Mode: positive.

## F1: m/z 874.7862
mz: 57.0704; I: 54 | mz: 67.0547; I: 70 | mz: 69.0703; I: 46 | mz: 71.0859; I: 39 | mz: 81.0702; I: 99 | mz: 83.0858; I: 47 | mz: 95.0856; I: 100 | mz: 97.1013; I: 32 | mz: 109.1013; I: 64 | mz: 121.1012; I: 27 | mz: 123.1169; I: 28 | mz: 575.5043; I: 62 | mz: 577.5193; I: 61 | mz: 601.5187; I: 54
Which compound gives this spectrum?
Assigned ions: 577.5193 C37H69O4+, 575.5043 C37H67O4+, 109.1013 C8H13+, 95.0856 C7H11+, 81.0702 C6H9+, 67.0547 C5H7+. [M+NH4]+ of TG 52:3, C55H100O6 (rule-based lipid annotation). Eluted at 388 s.

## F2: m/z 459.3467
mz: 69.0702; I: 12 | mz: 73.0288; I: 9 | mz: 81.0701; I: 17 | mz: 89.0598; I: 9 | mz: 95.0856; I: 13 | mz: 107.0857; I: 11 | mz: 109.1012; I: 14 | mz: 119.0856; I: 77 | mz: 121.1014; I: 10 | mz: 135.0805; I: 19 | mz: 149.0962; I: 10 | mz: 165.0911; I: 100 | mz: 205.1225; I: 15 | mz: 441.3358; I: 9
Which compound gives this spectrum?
Fragment formulas: 165.0911 C10H13O2+, 135.0805 C9H11O+, 119.0856 C9H11+, 81.0701 C6H9+. Composition C29H47O4+; not identified further. Class: Prenol lipids. Eluted at 359 s.

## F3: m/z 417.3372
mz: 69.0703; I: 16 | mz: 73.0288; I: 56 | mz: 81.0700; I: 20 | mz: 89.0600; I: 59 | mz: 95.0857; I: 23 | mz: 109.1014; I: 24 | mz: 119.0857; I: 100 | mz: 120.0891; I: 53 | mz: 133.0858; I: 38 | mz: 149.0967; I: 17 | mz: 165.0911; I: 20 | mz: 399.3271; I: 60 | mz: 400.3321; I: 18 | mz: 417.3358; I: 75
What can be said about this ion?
Fragment formulas: 399.3271 C27H43O2+, 119.0857 C9H11+. Composition C27H45O3+; not identified further. Eluted at 348 s.
Possible structures for C27H44O3 [M+H]+ (probability): 0.16 Calcitriol, C=C1C(=CC=C2CCCC3(C)C2CCC3C(C)CCCC(C)(C)O)CC(O)CC1O; 0.04 21-(4-hydroxyphenyl)henicos-20-enoic acid, O=C(O)CCCCCCCCCCCCCCCCCCC=Cc1ccc(O)cc1; 0.80 not listed

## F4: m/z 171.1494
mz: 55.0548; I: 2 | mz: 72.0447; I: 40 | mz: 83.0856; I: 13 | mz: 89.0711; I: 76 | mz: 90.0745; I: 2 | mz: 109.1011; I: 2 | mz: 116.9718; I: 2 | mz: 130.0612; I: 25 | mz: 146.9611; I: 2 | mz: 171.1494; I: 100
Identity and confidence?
Fragment formulas: 89.0711 C3H9N2O+, 72.0447 C3H6NO+. Likely formula C9H18N2O ([M+H]+, ion C9H19N2O+). Eluted at 384 s.
Possible structures for C9H18N2O [M+H]+ (probability): 0.10 3-Cyclohexyl-1,1-dimethylurea, CN(C)C(=O)NC1CCCCC1; 0.90 not listed

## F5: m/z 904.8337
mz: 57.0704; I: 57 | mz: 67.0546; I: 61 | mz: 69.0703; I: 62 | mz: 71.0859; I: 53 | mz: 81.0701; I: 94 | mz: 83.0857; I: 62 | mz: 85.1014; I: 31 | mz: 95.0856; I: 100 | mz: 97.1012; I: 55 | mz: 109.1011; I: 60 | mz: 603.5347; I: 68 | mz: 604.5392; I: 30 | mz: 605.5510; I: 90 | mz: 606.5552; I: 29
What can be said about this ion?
Peaks explained: 605.5510 C39H73O4+, 95.0856 C7H11+, 81.0701 C6H9+. triacylglycerol; TG 54:2; C57H106O6; [M+NH4]+. Eluted at 368 s.

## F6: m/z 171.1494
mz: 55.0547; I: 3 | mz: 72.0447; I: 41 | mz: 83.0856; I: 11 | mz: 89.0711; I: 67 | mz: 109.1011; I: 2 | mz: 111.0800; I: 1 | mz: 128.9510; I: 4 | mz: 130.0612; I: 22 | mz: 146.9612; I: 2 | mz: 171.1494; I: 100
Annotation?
Fragments: 89.0711 C3H9N2O+, 72.0447 C3H6NO+. Likely formula C9H18N2O ([M+H]+, ion C9H19N2O+). Eluted at 364 s.
Possible structures for C9H18N2O [M+H]+ (probability): 0.10 3-Cyclohexyl-1,1-dimethylurea, CN(C)C(=O)NC1CCCCC1; 0.90 not listed

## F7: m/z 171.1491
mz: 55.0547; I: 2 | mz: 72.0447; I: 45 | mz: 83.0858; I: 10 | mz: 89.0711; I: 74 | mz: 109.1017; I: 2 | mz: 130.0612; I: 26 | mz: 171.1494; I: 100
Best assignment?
Fragments: 89.0711 C3H9N2O+, 72.0447 C3H6NO+. Likely formula C9H18N2O ([M+H]+, ion C9H19N2O+). Eluted at 374 s.
Possible structures for C9H18N2O [M+H]+ (probability): 0.10 3-Cyclohexyl-1,1-dimethylurea, CN(C)C(=O)NC1CCCCC1; 0.90 not listed

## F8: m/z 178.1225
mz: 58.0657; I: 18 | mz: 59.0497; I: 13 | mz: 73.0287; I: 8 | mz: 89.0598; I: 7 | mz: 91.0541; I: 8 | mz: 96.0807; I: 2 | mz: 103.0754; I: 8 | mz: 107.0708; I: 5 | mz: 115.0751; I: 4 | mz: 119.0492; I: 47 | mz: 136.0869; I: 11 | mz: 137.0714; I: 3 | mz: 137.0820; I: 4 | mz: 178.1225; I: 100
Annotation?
Main product ions: 119.0492 C8H7O+, 59.0497 C3H7O+, 58.0657 C3H8N+. Composition C11H16NO+; not identified further. Eluted at 414 s.
Possible structures for C11H16NO [M]+ (probability): 0.18 (2-formylphenyl)methyl-trimethylazanium, C[N+](C)(C)Cc1ccccc1C=O; 0.10 (3-formylphenyl)methyl-trimethylazanium, C[N+](C)(C)Cc1cccc(C=O)c1; 0.08 trimethyl(phenacyl)azanium, C[N+](C)(C)CC(=O)c1ccccc1; 0.05 (4-formylphenyl)methyl-trimethylazanium, C[N+](C)(C)Cc1ccc(C=O)cc1; 0.59 not listed

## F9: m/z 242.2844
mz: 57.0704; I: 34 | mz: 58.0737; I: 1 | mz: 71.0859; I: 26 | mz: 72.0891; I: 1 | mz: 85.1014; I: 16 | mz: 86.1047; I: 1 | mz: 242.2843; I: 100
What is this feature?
Composition C16H36N+; not identified further. Class: Organonitrogen compounds. Eluted at 340 s.

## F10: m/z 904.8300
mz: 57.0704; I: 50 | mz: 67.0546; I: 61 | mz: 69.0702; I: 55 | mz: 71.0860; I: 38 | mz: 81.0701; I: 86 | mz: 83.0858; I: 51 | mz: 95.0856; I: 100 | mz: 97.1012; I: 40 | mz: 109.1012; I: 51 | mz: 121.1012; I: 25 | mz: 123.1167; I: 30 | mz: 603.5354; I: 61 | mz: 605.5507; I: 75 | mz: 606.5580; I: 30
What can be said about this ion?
Fragment formulas: 605.5507 C39H73O4+, 603.5354 C39H71O4+, 95.0856 C7H11+, 81.0701 C6H9+. triacylglycerol; TG 54:2; C57H106O6; [M+NH4]+. Sum composition; the individual chains are not resolved. Eluted at 430 s.

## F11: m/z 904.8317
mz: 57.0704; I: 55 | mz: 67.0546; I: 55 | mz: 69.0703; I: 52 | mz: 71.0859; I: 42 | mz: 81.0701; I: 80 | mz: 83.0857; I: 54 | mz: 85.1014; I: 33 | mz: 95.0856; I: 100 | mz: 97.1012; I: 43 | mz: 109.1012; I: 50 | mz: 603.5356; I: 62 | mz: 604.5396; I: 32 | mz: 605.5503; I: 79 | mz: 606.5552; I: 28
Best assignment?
Fragments: 605.5503 C39H73O4+, 603.5356 C39H71O4+, 95.0856 C7H11+, 81.0701 C6H9+. triacylglycerol; TG 54:2; C57H106O6; [M+NH4]+. Only the total of carbons and double bonds is known. Eluted at 409 s.

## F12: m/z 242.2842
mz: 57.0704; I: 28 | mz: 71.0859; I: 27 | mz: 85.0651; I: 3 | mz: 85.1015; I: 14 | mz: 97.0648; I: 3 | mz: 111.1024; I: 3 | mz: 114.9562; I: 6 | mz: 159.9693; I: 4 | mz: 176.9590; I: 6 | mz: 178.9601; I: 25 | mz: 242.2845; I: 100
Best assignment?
Fragments: 85.1015 C6H13+, 71.0859 C5H11+, 57.0704 C4H9+. Composition C16H36N+; not identified further. Class: Organonitrogen compounds. Eluted at 362 s.

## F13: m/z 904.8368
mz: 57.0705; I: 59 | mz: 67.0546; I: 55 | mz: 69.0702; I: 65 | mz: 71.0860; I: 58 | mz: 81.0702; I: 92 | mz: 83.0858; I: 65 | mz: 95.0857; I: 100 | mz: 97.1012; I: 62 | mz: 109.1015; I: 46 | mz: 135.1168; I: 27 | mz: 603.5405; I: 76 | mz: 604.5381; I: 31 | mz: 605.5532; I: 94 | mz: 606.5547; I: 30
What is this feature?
Fragment formulas: 605.5532 C39H73O4+, 95.0857 C7H11+, 83.0858 C6H11+, 81.0702 C6H9+. Composition C57H110NO6+; not identified further. Class: Glycerolipids. Eluted at 347 s.

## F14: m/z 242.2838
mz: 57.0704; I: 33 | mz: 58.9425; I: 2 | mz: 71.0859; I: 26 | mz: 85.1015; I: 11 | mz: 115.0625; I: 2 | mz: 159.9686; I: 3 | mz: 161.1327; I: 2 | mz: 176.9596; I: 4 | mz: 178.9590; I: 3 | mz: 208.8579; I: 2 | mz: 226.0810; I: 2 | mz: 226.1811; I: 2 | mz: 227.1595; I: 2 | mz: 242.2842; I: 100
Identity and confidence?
Peaks explained: 85.1015 C6H13+, 71.0859 C5H11+, 57.0704 C4H9+. Composition C16H36N+; not identified further. Class: Organonitrogen compounds. Eluted at 351 s.

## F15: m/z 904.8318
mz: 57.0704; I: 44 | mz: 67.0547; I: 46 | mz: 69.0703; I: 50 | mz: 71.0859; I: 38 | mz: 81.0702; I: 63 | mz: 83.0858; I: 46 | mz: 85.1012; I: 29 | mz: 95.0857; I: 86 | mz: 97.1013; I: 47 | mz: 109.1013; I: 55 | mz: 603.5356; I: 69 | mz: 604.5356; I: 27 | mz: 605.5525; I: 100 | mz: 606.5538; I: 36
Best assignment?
Level 3: TG 54:2 | C57H106O6 | [M+NH4]+. Eluted at 358 s.

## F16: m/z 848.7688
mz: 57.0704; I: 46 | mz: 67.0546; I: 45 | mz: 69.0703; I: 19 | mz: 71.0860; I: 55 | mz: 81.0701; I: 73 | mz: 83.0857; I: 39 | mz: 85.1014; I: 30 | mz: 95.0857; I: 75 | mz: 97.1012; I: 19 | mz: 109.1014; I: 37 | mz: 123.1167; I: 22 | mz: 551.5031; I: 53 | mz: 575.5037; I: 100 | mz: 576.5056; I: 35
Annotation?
Assigned ions: 575.5037 C37H67O4+, 95.0857 C7H11+. Level 3: TG 50:2 | C53H98O6 | [M+NH4]+. Sum composition; the individual chains are not resolved. Eluted at 347 s.

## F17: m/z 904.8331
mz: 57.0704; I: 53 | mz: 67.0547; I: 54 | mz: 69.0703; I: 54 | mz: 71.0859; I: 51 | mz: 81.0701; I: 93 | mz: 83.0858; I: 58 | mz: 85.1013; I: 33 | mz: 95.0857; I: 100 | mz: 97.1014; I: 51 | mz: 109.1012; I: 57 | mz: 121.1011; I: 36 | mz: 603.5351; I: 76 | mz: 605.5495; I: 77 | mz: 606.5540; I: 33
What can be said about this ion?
Assigned ions: 95.0857 C7H11+, 81.0701 C6H9+. triacylglycerol; TG 54:2; C57H106O6; [M+NH4]+. Sum composition; the individual chains are not resolved. Eluted at 389 s.

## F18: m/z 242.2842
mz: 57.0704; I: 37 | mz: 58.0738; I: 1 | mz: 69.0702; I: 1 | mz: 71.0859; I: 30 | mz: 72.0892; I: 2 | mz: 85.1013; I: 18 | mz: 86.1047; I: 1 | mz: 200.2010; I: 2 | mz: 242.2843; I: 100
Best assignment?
Main product ions: 85.1013 C6H13+, 71.0859 C5H11+, 57.0704 C4H9+. Composition C16H36N+; not identified further. Eluted at 329 s.

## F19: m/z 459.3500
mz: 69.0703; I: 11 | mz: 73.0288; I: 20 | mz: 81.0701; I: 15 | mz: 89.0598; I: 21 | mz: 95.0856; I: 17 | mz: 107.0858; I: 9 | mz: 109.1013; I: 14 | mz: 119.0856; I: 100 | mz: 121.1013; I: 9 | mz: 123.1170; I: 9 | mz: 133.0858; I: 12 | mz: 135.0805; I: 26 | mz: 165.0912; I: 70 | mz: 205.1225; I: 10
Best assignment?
Peaks explained: 165.0912 C10H13O2+, 135.0805 C9H11O+, 119.0856 C9H11+, 73.0288 C3H5O2+. Composition C29H47O4+; not identified further. Class: Prenol lipids. Eluted at 348 s.
Possible structures for C29H46O4 [M+H]+ (probability): 0.09 CC(=CCCC(C)CCCC(C)CCCC1(C)CCc2c(C)c(O)c(C)c(C)c2O1)C(=O)O (in silico); 0.06 Cc1c(C)c2c(c(C=O)c1O)CCC(C)(C(=O)CCC(C)CCCC(C)CCCC(C)C)O2; 0.85 not listed

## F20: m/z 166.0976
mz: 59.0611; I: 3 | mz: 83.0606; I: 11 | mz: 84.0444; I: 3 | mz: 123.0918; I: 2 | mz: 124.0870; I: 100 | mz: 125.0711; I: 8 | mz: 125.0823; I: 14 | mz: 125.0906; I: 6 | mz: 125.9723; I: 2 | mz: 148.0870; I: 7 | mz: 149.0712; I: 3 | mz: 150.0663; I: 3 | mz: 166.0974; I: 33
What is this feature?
Main product ions: 124.0870 C6H10N3+, 83.0606 C4H7N2+. Likely formula C8H11N3O ([M+H]+, ion C8H12N3O+). Eluted at 423 s.
Possible structures for C8H11N3O [M+H]+ (probability): 0.09 N-(2,5-dimethylpyrimidin-4-yl)acetamide, CC(=O)Nc1nc(C)ncc1C (in silico); 0.04 CC(=O)Nc1cnc(C)nc1C (in silico); 0.04 CC(=O)Nc1nc(C)cnc1C (in silico); 0.83 not listed

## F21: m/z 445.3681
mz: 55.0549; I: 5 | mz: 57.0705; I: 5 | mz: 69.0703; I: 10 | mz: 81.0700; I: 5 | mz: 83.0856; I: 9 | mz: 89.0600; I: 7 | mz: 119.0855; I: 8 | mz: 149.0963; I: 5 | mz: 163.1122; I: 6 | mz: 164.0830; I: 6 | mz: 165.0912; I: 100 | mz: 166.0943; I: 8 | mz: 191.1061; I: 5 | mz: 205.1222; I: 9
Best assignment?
Fragment formulas: 205.1222 C13H17O2+, 165.0912 C10H13O2+, 83.0856 C6H11+, 69.0703 C5H9+. Composition C29H49O3+; not identified further. Class: Prenol lipids. Eluted at 377 s.

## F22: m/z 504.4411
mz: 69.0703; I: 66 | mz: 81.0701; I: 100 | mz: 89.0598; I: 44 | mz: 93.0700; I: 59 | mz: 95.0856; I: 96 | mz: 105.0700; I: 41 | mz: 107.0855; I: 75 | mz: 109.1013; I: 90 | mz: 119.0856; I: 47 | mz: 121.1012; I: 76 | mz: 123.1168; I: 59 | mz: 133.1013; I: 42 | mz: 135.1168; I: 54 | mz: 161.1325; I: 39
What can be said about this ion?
Main product ions: 95.0856 C7H11+, 81.0701 C6H9+. Composition C32H58NO3+; not identified further. Eluted at 331 s.

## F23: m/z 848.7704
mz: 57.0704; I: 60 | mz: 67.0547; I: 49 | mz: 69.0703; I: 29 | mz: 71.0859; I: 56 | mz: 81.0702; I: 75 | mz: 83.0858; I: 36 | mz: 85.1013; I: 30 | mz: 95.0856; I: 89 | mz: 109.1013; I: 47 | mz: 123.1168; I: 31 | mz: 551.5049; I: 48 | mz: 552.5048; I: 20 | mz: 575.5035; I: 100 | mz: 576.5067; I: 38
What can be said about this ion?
Main product ions: 575.5035 C37H67O4+, 95.0856 C7H11+. [M+NH4]+ of TG 50:2, C53H98O6 (rule-based lipid annotation). Sum composition; the individual chains are not resolved. Eluted at 389 s.

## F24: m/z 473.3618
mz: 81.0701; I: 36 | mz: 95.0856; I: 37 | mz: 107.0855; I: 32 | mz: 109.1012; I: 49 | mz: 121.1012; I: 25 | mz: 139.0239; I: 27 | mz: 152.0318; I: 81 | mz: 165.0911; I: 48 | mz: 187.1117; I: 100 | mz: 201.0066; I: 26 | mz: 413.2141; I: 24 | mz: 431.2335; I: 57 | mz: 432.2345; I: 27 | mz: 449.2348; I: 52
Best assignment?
Composition C30H49O4+; not identified further. Eluted at 320 s.

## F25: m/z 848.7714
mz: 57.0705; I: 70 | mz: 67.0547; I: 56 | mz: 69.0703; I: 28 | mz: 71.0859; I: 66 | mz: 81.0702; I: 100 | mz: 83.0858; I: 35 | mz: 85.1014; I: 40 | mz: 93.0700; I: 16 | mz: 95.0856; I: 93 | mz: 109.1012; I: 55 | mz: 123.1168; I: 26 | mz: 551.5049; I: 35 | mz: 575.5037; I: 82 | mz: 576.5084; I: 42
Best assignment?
Fragment formulas: 575.5037 C37H67O4+, 95.0856 C7H11+, 81.0702 C6H9+, 71.0859 C5H11+, 67.0547 C5H7+, 57.0705 C4H9+. [M+NH4]+ of TG 50:2, C53H98O6 (rule-based lipid annotation). Only the total of carbons and double bonds is known. Eluted at 420 s.

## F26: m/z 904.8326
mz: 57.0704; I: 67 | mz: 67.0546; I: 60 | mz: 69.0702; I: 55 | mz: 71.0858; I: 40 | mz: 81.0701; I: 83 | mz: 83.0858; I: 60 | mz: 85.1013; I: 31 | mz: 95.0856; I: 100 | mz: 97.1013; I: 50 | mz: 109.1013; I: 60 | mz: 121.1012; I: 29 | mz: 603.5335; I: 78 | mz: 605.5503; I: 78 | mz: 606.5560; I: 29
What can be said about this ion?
Level 3: TG 54:2 | C57H106O6 | [M+NH4]+. Eluted at 378 s.

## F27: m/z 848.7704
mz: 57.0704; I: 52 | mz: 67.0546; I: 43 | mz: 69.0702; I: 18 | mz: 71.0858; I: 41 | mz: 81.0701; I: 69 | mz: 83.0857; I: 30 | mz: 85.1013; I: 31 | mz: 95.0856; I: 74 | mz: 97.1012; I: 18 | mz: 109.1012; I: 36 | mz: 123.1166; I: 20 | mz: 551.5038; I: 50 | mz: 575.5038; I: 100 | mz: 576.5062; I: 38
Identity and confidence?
Fragments: 575.5038 C37H67O4+, 551.5038 C35H67O4+, 95.0856 C7H11+, 81.0701 C6H9+, 67.0546 C5H7+, 57.0704 C4H9+. Lipid: TG 50:2 (C53H98O6, [M+NH4]+). Sum composition; the individual chains are not resolved. Eluted at 410 s.

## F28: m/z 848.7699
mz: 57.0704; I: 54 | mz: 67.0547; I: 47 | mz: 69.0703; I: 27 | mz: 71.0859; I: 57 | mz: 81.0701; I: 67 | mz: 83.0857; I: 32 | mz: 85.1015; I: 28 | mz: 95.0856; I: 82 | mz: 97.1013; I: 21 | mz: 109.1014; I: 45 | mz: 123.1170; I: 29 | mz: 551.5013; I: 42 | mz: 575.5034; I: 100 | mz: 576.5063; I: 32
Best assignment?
Assigned ions: 575.5034 C37H67O4+, 95.0856 C7H11+. triacylglycerol; TG 50:2; C53H98O6; [M+NH4]+. Sum composition; the individual chains are not resolved. Eluted at 369 s.

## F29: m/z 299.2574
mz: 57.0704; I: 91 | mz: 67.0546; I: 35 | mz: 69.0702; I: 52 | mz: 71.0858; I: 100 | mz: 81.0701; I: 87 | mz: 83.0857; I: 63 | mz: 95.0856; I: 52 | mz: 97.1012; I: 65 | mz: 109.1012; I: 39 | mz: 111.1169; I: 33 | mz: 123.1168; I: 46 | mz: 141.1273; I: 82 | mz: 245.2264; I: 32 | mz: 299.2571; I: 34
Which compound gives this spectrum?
Fragment formulas: 141.1273 C9H17O+, 81.0701 C6H9+, 71.0858 C5H11+, 57.0704 C4H9+. Composition C18H35O3+; not identified further. Eluted at 328 s.

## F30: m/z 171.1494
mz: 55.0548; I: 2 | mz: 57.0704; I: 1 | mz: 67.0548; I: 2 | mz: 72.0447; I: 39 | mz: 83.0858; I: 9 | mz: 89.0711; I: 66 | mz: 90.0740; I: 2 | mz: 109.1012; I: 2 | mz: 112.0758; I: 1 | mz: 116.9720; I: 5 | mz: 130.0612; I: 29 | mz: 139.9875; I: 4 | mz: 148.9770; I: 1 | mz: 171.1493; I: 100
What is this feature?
Main product ions: 89.0711 C3H9N2O+, 83.0858 C6H11+, 72.0447 C3H6NO+. Likely formula C9H18N2O ([M+H]+, ion C9H19N2O+). Eluted at 405 s.
Possible structures for C9H18N2O [M+H]+ (probability): 0.10 3-Cyclohexyl-1,1-dimethylurea, CN(C)C(=O)NC1CCCCC1; 0.90 not listed

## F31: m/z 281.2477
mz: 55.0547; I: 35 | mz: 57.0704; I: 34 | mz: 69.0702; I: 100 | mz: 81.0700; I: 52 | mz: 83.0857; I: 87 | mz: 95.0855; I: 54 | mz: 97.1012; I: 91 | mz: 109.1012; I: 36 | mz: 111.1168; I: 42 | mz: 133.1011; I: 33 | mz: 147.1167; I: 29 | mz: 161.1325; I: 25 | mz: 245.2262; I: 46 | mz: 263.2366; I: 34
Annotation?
Fragment formulas: 245.2262 C18H29+, 97.1012 C7H13+, 95.0855 C7H11+, 83.0857 C6H11+, 81.0700 C6H9+, 69.0702 C5H9+. Composition C18H33O2+; not identified further. Eluted at 315 s.

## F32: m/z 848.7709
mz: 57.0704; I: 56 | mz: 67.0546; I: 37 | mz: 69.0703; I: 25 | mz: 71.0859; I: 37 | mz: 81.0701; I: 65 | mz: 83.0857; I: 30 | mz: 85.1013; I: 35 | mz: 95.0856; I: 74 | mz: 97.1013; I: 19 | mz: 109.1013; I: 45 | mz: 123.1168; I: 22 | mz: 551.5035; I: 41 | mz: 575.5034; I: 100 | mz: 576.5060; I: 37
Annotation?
Peaks explained: 575.5034 C37H67O4+, 95.0856 C7H11+, 81.0701 C6H9+. [M+NH4]+ of TG 50:2, C53H98O6 (rule-based lipid annotation). Sum composition; the individual chains are not resolved. Eluted at 379 s.

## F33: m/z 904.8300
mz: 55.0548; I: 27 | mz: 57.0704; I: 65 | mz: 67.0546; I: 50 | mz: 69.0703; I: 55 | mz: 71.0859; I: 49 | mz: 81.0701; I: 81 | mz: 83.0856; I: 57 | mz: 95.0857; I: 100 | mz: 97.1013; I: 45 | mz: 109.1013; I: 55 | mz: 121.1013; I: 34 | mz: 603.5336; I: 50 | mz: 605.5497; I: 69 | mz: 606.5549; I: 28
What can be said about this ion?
Peaks explained: 605.5497 C39H73O4+, 95.0857 C7H11+, 81.0701 C6H9+, 57.0704 C4H9+. Level 3: TG 54:2 | C57H106O6 | [M+NH4]+. Only the total of carbons and double bonds is known. Eluted at 420 s.

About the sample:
Organism: Rattus norvegicus
Acquired on: Q Exactive
This injection: material: feces
Dataset: ONR RatStudy
Tags: Sleep Deprivation
